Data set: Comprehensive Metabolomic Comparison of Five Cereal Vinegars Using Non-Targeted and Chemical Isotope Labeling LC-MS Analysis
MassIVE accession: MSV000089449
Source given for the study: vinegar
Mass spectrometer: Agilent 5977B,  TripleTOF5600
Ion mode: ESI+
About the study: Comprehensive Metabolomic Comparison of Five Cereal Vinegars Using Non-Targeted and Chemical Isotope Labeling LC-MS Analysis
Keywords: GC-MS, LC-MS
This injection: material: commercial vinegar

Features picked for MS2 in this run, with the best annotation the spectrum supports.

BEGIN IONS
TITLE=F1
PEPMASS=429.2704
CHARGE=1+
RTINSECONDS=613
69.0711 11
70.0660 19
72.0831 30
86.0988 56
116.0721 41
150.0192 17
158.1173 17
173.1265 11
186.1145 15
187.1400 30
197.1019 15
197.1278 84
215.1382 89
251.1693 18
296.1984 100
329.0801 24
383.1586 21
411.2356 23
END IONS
The ion is C20H37N4O6+. (p = 0.97).
Fragment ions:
m/z 215.1382 C10H19N2O3+
m/z 197.1278 C10H17N2O2+
m/z 158.1173 C8H16NO2+
m/z 150.0192 C7H4NO3+
m/z 70.0660 C4H8N+
m/z 69.0711 C5H9+

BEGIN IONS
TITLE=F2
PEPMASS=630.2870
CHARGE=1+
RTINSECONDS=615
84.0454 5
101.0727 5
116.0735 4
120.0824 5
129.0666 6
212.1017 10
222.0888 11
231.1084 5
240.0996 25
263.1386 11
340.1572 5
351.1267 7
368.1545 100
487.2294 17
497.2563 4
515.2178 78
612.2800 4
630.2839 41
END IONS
C29H40N7O9+; most likely C29H39N7O9 as [M+H]+. No structure assigned. Class: Polypeptides. (p = 0.95).
Fragment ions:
m/z 630.2839 precursor
m/z 351.1267 C10H19N6O8+
m/z 263.1386 C14H19N2O3+
m/z 231.1084 C8H15N4O4+
m/z 129.0666 C5H9N2O2+
m/z 84.0454 C4H6NO+
Ranked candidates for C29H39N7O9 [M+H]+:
NC(=O)CCC(NC(=O)C1CCC(=O)N1)C(=O)NC(CCC(N)=O)C(=O)NC(Cc1ccccc1)C(=O)N1CCCC1C(=O)O (in silico): 0.21
none of these: 0.79

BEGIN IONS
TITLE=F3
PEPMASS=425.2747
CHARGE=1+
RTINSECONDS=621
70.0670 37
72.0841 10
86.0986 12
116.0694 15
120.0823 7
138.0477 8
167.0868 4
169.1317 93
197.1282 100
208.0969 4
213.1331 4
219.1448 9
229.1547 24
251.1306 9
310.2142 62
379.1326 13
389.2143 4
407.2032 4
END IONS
C21H37N4O5+; most likely C21H36N4O5 as [M+H]+. No structure assigned. Class: Polypeptides. (p = 0.97).
Fragment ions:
m/z 229.1547 C11H21N2O3+ (C10H16N2O2 lost)
m/z 219.1448 C8H19N4O3+
m/z 213.1331 C9H17N4O2+
m/z 208.0969 C11H14NO3+
m/z 197.1282 C10H17N2O2+
m/z 167.0868 C13H11+

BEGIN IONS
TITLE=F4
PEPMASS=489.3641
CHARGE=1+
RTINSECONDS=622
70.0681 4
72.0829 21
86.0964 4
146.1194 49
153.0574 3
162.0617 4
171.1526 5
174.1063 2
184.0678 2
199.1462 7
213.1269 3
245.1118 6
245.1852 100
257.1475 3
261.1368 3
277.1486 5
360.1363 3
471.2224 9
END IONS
The ion is C24H49N4O6+. Class: Carboxylic acids and derivatives. (p = 0.99).
Fragment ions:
m/z 277.1486 C10H21N4O5+
m/z 245.1852 C12H25N2O3+
m/z 245.1118 C10H17N2O5+
m/z 86.0964 C5H12N+

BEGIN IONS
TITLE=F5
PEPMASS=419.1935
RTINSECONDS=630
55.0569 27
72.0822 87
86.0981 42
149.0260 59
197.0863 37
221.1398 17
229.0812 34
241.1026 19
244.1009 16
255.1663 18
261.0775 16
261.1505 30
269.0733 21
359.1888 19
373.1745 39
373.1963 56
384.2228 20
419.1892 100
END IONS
Unknown.

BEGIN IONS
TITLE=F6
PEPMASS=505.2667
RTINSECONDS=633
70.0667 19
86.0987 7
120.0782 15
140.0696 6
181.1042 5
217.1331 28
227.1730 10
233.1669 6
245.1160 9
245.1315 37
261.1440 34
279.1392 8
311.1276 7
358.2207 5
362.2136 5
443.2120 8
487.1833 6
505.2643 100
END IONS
Unassigned.

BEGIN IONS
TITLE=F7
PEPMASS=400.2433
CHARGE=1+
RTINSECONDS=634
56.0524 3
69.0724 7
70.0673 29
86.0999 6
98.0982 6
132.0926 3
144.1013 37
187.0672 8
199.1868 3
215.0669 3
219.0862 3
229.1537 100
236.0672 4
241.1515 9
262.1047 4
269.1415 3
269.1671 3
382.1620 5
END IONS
C19H34N3O6+; most likely C19H33N3O6 as [M+H]+. No structure assigned. (p = 0.92).
Fragment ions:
m/z 262.1047 C9H16N3O6+ (C10H18 lost)
m/z 229.1537 C11H21N2O3+ (C8H13NO3 lost)
m/z 144.1013 C7H14NO2+
Ranked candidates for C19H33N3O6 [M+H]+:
CCC(C)C(NC(=O)C1CCCN1C(=O)C(NC(=O)C(C)O)C(C)C)C(=O)O (in silico): 0.11
COC(=O)C(NC(=O)C1CCCN1C(=O)C(NC(=O)C(C)O)C(C)C)C(C)C (in silico): 0.03
none of these: 0.86

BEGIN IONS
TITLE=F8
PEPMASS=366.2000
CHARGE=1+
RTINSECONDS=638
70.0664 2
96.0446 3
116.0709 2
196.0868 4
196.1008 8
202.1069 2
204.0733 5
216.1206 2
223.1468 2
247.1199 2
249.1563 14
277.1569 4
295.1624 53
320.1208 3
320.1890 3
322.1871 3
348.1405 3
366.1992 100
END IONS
C16H29N3NaO5+; most likely C16H29N3O5 as [M+Na]+. No structure assigned. Another ion of the same compound would help confirm this. (p = 0.92).
Fragment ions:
m/z 366.1992 precursor
m/z 295.1624 C13H24N2NaO4+ (C3H5NO lost)
m/z 277.1569 C15H21N2O3+ (CH8NNaO2 lost)
m/z 249.1563 C12H22N2NaO2+ (C4H7NO3 lost)
m/z 216.1206 C8H19NNaO4+ (C8H10N2O lost)
m/z 204.0733 C8H11N3NaO2+ (C8H18O3 lost)
m/z 202.1069 C9H16NO4+ (C7H13N2NaO lost)
m/z 196.0868 C12H10N3+ (C4H19NaO5 lost)
m/z 96.0446 C5H6NO+

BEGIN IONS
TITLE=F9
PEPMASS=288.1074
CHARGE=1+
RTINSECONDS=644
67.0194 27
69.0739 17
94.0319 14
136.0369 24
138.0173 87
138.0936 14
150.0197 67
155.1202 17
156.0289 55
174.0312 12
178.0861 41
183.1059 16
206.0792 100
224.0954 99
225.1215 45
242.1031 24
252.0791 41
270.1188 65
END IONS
C12H18NO7+; most likely C12H17NO7 as [M+H]+. No structure assigned. Class: Carboxylic acids and derivatives. (p = 0.93).
Fragment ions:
m/z 242.1031 C11H16NO5+ (CH2O2 lost)
m/z 178.0861 C10H12NO2+ (C2H6O5 lost)
m/z 156.0289 C6H6NO4+ (C6H12O3 lost)
m/z 150.0197 C7H4NO3+ (C5H14O4 lost)

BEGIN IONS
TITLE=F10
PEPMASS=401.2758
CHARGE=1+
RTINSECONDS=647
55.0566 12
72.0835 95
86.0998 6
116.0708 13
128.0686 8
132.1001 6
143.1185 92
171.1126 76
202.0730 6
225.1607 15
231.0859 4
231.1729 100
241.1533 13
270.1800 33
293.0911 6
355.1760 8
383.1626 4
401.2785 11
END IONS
C19H37N4O5+; most likely C19H36N4O5 as [M+H]+. No structure assigned. (p = 0.96).
Fragment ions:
m/z 401.2785 precursor
m/z 270.1800 C13H24N3O3+ (C6H13NO2 lost)
m/z 241.1533 C12H21N2O3+ (C7H16N2O2 lost)
m/z 231.1729 C16H23O+ (C3H14N4O4 lost)
m/z 225.1607 C12H21N2O2+ (C7H16N2O3 lost)
m/z 171.1126 C8H15N2O2+
m/z 143.1185 C7H15N2O+
m/z 116.0708 C5H10NO2+
Ranked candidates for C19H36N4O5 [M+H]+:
CC(C)CC(NC(=O)C(NC(=O)C(C)NC(=O)C(N)C(C)C)C(C)C)C(=O)O (in silico): 0.14
CCC(C)C(NC(=O)C(NC(=O)C(C)NC(=O)C(N)C(C)C)C(C)C)C(=O)O: 0.11
none of these: 0.75

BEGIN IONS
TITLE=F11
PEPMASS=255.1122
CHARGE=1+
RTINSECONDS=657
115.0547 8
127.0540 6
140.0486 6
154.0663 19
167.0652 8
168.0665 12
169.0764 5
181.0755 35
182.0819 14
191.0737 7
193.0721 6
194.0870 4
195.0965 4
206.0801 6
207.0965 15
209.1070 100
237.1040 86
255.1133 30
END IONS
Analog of 3-(9H-pyrido(3,4-b)indol-1-yl)propanoic acid (O=C(O)CCc1nccc2c1[nH]c1ccccc12); mass difference +14.0157, +CH2. Likely C15H14N2O2, observed as [M+H]+. Likely change: one more CH2 (methylated form or homolog). The formula is firmer than the structure.
Fragment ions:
m/z 255.1133 precursor
m/z 237.1040 C15H13N2O+ (H2O lost)
m/z 209.1070 C14H13N2+ (CH2O2 lost)
m/z 181.0755 C12H9N2+ (C3H6O2 lost)
m/z 169.0764 C11H9N2+ (C4H6O2 lost)
m/z 154.0663 C11H8N+ (C4H7NO2 lost)
m/z 140.0486 C10H6N+ (C5H9NO2 lost)
m/z 115.0547 C9H7+ (C6H8N2O2 lost)

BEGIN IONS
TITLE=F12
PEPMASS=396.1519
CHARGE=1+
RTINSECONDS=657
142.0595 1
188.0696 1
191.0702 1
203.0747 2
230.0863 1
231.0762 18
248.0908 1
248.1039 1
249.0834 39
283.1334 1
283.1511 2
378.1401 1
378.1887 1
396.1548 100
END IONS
C19H23N3NaO5+; most likely C19H23N3O5 as [M+Na]+. No structure assigned. (p = 0.98).
Fragment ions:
m/z 396.1548 precursor
m/z 249.0834 C10H14N2NaO4+ (C9H9NO lost)
m/z 231.0762 C12H11N2O3+ (C7H12NNaO2 lost)
Ranked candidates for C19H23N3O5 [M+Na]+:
O=C1CCC(C(=O)N2CCCC2C(=O)NC(Cc2ccccc2)C(=O)O)N1 (in silico): 0.14
none of these: 0.86

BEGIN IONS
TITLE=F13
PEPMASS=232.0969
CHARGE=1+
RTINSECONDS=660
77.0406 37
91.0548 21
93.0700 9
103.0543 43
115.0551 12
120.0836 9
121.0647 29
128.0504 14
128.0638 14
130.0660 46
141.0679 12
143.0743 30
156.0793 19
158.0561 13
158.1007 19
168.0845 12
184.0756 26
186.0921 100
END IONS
The ion is C13H14NO3+. Class: Carboxylic acids and derivatives. (p = 1.00).
Fragment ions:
m/z 186.0921 C12H12NO+ (CH2O2 lost)
m/z 184.0756 C12H10NO+ (CH4O2 lost)
m/z 130.0660 C9H8N+ (C4H6O3 lost)
m/z 128.0504 C9H6N+ (C4H8O3 lost)
m/z 121.0647 C8H9O+ (C5H5NO2 lost)
m/z 115.0551 C9H7+ (C4H7NO3 lost)
m/z 103.0543 C8H7+ (C5H7NO3 lost)
m/z 93.0700 C7H9+ (C6H5NO3 lost)
m/z 91.0548 C7H7+ (C6H7NO3 lost)

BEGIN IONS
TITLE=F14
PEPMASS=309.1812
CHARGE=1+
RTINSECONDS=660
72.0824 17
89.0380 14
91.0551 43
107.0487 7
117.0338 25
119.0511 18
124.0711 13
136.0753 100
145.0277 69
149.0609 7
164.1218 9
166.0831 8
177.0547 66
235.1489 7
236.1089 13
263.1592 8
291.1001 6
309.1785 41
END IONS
C16H25N2O4+; most likely C16H24N2O4 as [M+H]+. No structure assigned. (p = 0.92).
Fragment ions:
m/z 309.1785 precursor
m/z 177.0547 C10H9O3+ (C6H16N2O lost)
m/z 149.0609 C9H9O2+ (C7H16N2O2 lost)
m/z 145.0277 C9H5O2+ (C7H20N2O2 lost)
m/z 136.0753 C8H10NO+ (C8H15NO3 lost)
m/z 117.0338 C8H5O+ (C8H20N2O3 lost)
m/z 107.0487 C7H7O+
m/z 91.0551 C7H7+
m/z 89.0380 C7H5+

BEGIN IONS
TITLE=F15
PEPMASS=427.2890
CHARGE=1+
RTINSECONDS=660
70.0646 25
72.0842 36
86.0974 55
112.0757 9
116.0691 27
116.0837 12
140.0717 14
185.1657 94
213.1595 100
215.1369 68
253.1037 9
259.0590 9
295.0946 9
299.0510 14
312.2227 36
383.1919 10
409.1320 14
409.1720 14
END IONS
C21H39N4O5+; most likely C21H38N4O5 as [M+H]+. No structure assigned. (p = 0.95).
Fragment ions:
m/z 213.1595 C11H21N2O2+
m/z 185.1657 C10H21N2O+
m/z 140.0717 C7H10NO2+
m/z 112.0757 C6H10NO+
m/z 86.0974 C5H12N+
m/z 70.0646 C4H8N+

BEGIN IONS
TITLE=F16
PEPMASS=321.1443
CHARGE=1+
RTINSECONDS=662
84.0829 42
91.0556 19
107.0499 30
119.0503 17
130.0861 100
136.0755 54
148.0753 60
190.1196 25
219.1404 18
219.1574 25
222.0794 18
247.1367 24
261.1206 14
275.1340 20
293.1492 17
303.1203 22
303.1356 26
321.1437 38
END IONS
C16H21N2O5+; most likely C16H20N2O5 as [M+H]+. No structure assigned. Class: Carboxylic acids and derivatives. (p = 0.95).
Fragment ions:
m/z 321.1437 precursor
m/z 303.1356 C16H19N2O4+ (H2O lost)
m/z 293.1492 C15H21N2O4+ (CO lost)
m/z 148.0753 C9H10NO+ (C7H11NO4 lost)
m/z 136.0755 C8H10NO+ (C8H11NO4 lost)
m/z 130.0861 C6H12NO2+ (C10H9NO3 lost)
m/z 119.0503 C8H7O+
m/z 107.0499 C7H7O+
m/z 91.0556 C7H7+

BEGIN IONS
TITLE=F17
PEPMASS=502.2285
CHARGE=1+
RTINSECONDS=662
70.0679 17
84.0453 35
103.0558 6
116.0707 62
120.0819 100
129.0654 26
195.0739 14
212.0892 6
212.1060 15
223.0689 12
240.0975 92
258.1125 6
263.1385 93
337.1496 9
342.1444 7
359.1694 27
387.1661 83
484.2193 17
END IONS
C24H32N5O7+; most likely C24H31N5O7 as [M+H]+. No structure assigned. (p = 0.99).
Fragment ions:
m/z 484.2193 C24H30N5O6+ (H2O lost)
m/z 387.1661 C19H23N4O5+ (C5H9NO2 lost)
m/z 342.1444 C18H20N3O4+ (C6H12N2O3 lost)
m/z 337.1496 C15H21N4O5+ (C9H11NO2 lost)
m/z 263.1385 C14H19N2O3+
m/z 258.1125 C15H16NO3+
m/z 240.0975 C10H14N3O4+
m/z 129.0654 C5H9N2O2+
m/z 120.0819 C8H10N+
m/z 116.0707 C5H10NO2+
m/z 84.0453 C4H6NO+
Ranked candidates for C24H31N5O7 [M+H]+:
NC(=O)CCC(NC(=O)C1CCC(=O)N1)C(=O)NC(Cc1ccccc1)C(=O)N1CCCC1C(=O)O (in silico): 0.17
none of these: 0.83

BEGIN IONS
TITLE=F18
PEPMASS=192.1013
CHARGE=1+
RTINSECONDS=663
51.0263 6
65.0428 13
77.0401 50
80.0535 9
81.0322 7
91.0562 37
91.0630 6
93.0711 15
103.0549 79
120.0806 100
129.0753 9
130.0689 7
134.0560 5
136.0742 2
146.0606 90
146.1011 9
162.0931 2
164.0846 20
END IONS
The ion is C11H14NO2+. (p = 0.90).
Fragment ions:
m/z 146.0606 C9H8NO+ (C2H6O lost)
m/z 120.0806 C8H10N+ (C3H4O2 lost)
m/z 103.0549 C8H7+ (C3H7NO2 lost)
m/z 93.0711 C7H9+ (C4H5NO2 lost)

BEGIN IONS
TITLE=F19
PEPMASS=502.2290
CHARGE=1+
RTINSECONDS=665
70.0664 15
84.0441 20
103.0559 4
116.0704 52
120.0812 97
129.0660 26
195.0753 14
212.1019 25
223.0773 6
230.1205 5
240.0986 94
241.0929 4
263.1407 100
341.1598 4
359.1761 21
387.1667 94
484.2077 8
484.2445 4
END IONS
C24H32N5O7+; most likely C24H31N5O7 as [M+H]+. No structure assigned. (p = 0.99).
Fragment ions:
m/z 387.1667 C19H23N4O5+ (C5H9NO2 lost)
m/z 359.1761 C23H23N2O2+ (CH9N3O5 lost)
m/z 263.1407 C14H19N2O3+
m/z 240.0986 C10H14N3O4+
m/z 223.0773 C15H11O2+
m/z 212.1019 C9H14N3O3+
m/z 129.0660 C5H9N2O2+
m/z 120.0812 C8H10N+
m/z 116.0704 C5H10NO2+
m/z 84.0441 C4H6NO+
m/z 70.0664 C4H8N+
Ranked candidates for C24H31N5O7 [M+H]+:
NC(=O)CCC(NC(=O)C1CCC(=O)N1)C(=O)NC(Cc1ccccc1)C(=O)N1CCCC1C(=O)O (in silico): 0.17
none of these: 0.83

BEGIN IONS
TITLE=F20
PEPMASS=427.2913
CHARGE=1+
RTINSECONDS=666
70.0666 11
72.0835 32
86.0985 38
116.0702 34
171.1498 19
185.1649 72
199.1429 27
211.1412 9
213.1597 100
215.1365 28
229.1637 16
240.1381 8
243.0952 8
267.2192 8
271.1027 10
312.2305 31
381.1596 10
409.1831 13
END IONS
C21H39N4O5+; most likely C21H38N4O5 as [M+H]+. No structure assigned. (p = 0.94).
Fragment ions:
m/z 271.1027 C10H15N4O5+ (C11H24 lost)
m/z 267.2192 C14H27N4O+ (C7H12O4 lost)
m/z 213.1597 C11H21N2O2+
m/z 211.1412 C6H19N4O4+
m/z 199.1429 C10H19N2O2+
m/z 185.1649 C10H21N2O+
m/z 171.1498 C9H19N2O+
m/z 116.0702 C5H10NO2+
Ranked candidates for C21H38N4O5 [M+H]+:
CC(C)CC(N)C(=O)NC(C(=O)NC(C(=O)N1CCCC1C(=O)O)C(C)C)C(C)C (in silico): 0.05
CCC(C)C(N)C(=O)NC(C(=O)NC(C(=O)N1CCCC1C(=O)O)C(C)C)C(C)C (in silico): 0.05
none of these: 0.90

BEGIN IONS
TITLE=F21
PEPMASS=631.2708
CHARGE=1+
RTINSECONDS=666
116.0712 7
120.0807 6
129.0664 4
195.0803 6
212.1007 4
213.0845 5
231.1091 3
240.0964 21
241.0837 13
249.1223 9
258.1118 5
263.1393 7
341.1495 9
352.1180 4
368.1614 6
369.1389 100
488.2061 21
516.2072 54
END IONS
C29H39N6O10+; most likely C29H38N6O10 as [M+H]+. No structure assigned. Class: Polypeptides. (p = 0.90).
Fragment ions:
m/z 516.2072 C24H30N5O8+ (C5H9NO2 lost)
m/z 368.1614 C20H22N3O4+
m/z 352.1180 C20H18NO5+
m/z 263.1393 C14H19N2O3+
m/z 258.1118 C15H16NO3+
m/z 195.0803 C14H11O+
m/z 129.0664 C5H9N2O2+
m/z 120.0807 C8H10N+
m/z 116.0712 C5H10NO2+
Ranked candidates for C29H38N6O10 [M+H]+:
NC(=O)CCC(NC(=O)C1CCC(=O)N1)C(=O)NC(CCC(=O)O)C(=O)NC(Cc1ccccc1)C(=O)N1CCCC1C(=O)O (in silico): 0.17
none of these: 0.83

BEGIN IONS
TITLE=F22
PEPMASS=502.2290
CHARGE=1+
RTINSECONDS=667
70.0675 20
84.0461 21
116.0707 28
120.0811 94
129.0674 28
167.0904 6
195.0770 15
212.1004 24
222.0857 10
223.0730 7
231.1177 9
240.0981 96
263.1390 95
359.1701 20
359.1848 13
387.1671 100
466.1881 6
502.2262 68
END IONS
C24H32N5O7+; most likely C24H31N5O7 as [M+H]+. No structure assigned. (p = 0.98).
Fragment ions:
m/z 502.2262 precursor
m/z 387.1671 C19H23N4O5+ (C5H9NO2 lost)
m/z 359.1701 C18H23N4O4+ (C6H9NO3 lost)
m/z 263.1390 C14H19N2O3+
m/z 240.0981 C10H14N3O4+
m/z 231.1177 C18H15+
m/z 223.0730 C10H11N2O4+
m/z 222.0857 C10H12N3O3+
m/z 195.0770 C9H11N2O3+
m/z 120.0811 C8H10N+
m/z 116.0707 C5H10NO2+
Ranked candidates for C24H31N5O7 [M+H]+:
NC(=O)CCC(NC(=O)C1CCC(=O)N1)C(=O)NC(Cc1ccccc1)C(=O)N1CCCC1C(=O)O (in silico): 0.17
none of these: 0.83

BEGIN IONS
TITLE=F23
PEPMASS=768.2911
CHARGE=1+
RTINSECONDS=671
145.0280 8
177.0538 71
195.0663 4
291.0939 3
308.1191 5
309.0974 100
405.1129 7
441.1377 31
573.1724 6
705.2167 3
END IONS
C32H50NO20+; most likely C32H46O20 as [M+NH4]+. No structure assigned. Class: Cinnamic acids and derivatives. (p = 0.96).
Fragment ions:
m/z 441.1377 C20H25O11+
m/z 405.1129 C27H17O4+
m/z 309.0974 C15H17O7+
m/z 177.0538 C10H9O3+
m/z 145.0280 C9H5O2+

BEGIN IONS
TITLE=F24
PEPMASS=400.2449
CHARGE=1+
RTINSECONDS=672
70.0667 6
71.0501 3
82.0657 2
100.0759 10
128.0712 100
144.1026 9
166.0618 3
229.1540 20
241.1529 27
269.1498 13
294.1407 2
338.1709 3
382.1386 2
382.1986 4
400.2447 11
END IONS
C19H34N3O6+; most likely C19H33N3O6 as [M+H]+. No structure assigned. (p = 0.90).
Fragment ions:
m/z 400.2447 precursor
m/z 269.1498 C13H21N2O4+ (C6H13NO2 lost)
m/z 241.1529 C12H21N2O3+ (C7H13NO3 lost)
m/z 229.1540 C11H21N2O3+ (C8H13NO3 lost)
m/z 144.1026 C7H14NO2+
m/z 128.0712 C6H10NO2+
m/z 100.0759 C5H10NO+

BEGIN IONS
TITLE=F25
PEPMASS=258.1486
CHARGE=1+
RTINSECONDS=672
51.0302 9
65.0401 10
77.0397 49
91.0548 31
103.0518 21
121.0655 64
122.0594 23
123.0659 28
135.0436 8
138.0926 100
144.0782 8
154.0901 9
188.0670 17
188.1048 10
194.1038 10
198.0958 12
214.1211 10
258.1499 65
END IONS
The ion is C16H20NO2+. (p = 0.94).
Fragment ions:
m/z 258.1499 precursor
m/z 214.1211 C14H16NO+ (C2H4O lost)
m/z 138.0926 C8H12NO+ (C8H8O lost)
m/z 135.0436 C8H7O2+ (C8H13N lost)
m/z 122.0594 C7H8NO+ (C9H12O lost)
m/z 121.0655 C8H9O+ (C8H11NO lost)
m/z 91.0548 C7H7+ (C9H13NO2 lost)
m/z 77.0397 C6H5+ (C10H15NO2 lost)

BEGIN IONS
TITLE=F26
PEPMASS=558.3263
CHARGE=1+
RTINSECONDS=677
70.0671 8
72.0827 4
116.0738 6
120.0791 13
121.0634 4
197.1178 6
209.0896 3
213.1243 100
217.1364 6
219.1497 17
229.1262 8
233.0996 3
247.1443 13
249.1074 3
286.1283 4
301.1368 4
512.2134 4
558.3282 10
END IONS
C29H44N5O6+; most likely C29H43N5O6 as [M+H]+. No structure assigned. Class: Polypeptides. (p = 0.93).
Fragment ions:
m/z 558.3282 precursor
m/z 247.1443 C14H19N2O2+
m/z 219.1497 C13H19N2O+
m/z 213.1243 C10H17N2O3+
m/z 197.1178 C11H17O3+
Ranked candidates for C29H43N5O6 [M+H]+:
CC(C)C(NC(=O)C(N)Cc1ccccc1)C(=O)NC(C(=O)N1CCCC1C(=O)N1CCCC1C(=O)O)C(C)C (in silico): 0.16
none of these: 0.84

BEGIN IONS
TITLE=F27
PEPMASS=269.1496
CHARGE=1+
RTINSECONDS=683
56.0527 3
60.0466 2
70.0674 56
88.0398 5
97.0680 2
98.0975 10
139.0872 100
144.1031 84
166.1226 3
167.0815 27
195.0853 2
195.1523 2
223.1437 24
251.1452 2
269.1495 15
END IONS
C13H21N2O4+; most likely C13H20N2O4 as [M+H]+. No structure assigned. Class: Carboxylic acids and derivatives. (p = 0.99).
Fragment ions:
m/z 269.1495 precursor
m/z 223.1437 C12H19N2O2+ (CH2O2 lost)
m/z 167.0815 C8H11N2O2+ (C5H10O2 lost)
m/z 144.1031 C7H14NO2+ (C6H7NO2 lost)
m/z 139.0872 C7H11N2O+ (C6H10O3 lost)
m/z 98.0975 C6H12N+ (C7H9NO4 lost)
m/z 88.0398 C3H6NO2+ (C10H15NO2 lost)

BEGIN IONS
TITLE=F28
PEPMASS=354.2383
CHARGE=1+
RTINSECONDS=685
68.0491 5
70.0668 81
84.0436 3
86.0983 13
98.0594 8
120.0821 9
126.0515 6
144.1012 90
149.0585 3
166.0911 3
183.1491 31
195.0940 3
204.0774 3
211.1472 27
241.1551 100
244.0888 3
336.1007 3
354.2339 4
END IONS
C18H32N3O4+; most likely C18H31N3O4 as [M+H]+. No structure assigned. (p = 0.99).
Fragment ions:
m/z 241.1551 C12H21N2O3+ (C6H11NO lost)
m/z 211.1472 C16H19+ (C2H13N3O4 lost)
m/z 183.1491 C10H19N2O+ (C8H13NO3 lost)
m/z 144.1012 C7H14NO2+
m/z 120.0821 C8H10N+
m/z 98.0594 C5H8NO+
m/z 68.0491 C4H6N+

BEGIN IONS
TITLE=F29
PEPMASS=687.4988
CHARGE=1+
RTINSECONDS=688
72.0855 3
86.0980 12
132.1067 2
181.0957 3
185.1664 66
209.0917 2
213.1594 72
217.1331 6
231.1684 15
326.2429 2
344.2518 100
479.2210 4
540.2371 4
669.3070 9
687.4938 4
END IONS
The ion is C34H67N6O8+. Class: Polypeptides. (p = 0.98).
Fragment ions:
m/z 687.4938 precursor
m/z 217.1331 C13H17N2O+
m/z 213.1594 C11H21N2O2+
m/z 185.1664 C10H21N2O+
